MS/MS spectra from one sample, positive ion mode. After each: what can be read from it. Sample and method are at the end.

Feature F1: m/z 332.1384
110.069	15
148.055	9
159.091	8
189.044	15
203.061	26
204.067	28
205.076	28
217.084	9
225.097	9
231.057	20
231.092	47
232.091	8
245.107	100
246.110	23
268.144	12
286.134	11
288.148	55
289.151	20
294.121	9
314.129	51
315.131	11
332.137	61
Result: C17H19FN3O3+; most likely C17H18FN3O3 as [M+H]+. No structure assigned. Class: Quinolines and derivatives. RT 227 s.
Fragment ions: 110.069 = C5H8N3+; 148.055 = C9H7FN+; 189.044 = C10H6FN2O+; 203.061 = C11H8FN2O+; 217.084 = C13H13O3+; 231.057 = C12H8FN2O2+; 286.134 = C16H17FN3O+ loss of CH2O2; 288.148 = C16H19FN3O+ loss of CO2; 314.129 = C17H17FN3O2+ loss of H2O; 332.137 = precursor

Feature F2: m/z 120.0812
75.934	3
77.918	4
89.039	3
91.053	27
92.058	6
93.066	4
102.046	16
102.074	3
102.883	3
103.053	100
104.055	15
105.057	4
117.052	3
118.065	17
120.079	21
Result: Ion formula C8H10N+; adduct and structure open. RT 32 s.
Fragment ions: 91.053 = C7H7+ loss of CH3N; 103.053 = C8H7+ loss of NH3

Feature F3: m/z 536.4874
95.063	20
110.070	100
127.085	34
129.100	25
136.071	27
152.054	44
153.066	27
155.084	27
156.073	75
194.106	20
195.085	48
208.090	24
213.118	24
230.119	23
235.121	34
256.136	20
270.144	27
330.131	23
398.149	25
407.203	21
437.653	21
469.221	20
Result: Not annotated. RT 152 s.

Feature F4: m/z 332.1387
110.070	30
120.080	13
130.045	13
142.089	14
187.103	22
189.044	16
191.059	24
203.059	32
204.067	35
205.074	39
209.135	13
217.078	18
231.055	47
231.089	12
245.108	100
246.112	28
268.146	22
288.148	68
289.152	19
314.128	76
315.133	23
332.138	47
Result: C17H19FN3O3+; most likely C17H18FN3O3 as [M+H]+. No structure assigned. Class: Quinolines and derivatives. RT 179 s.
Fragment ions: 110.070 = C5H8N3+; 189.044 = C10H6FN2O+; 191.059 = C10H8FN2O+; 231.055 = C12H8FN2O2+; 231.089 = C16H11N2+; 288.148 = C16H19FN3O+ loss of CO2; 314.128 = C17H17FN3O2+ loss of H2O; 332.138 = precursor

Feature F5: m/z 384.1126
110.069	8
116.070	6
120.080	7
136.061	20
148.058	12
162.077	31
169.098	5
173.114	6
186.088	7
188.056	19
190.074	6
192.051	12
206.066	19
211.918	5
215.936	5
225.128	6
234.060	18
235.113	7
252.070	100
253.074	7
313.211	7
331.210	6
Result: [M+H]+ of C14H17N5O8. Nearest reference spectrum S-N6-succinyladenosine, O=C(O)CC(Nc1ncnc2c1ncn2C1OC(CO)C(O)C1O)C(=O)O; the fit is partial, so an isomer is as likely. Compound class: Nucleosides, nucleotides, and analogues > Purine nucleosides. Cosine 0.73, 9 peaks. RT 41 s.
Fragment ions: 136.061 = C5H6N5+; 162.077 = C7H8N5+; 188.056 = C8H6N5O+; 192.051 = C7H6N5O2+

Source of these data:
Organism or sample type: Homo sapiens
Mass spectrometer: maXis
Study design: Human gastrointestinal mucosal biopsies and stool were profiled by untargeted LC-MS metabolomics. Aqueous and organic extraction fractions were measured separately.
Method: aqueous extract, maXis
Material: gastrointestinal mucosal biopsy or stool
Project: Human dataset
Keywords: Human, Gastrointestinal tract
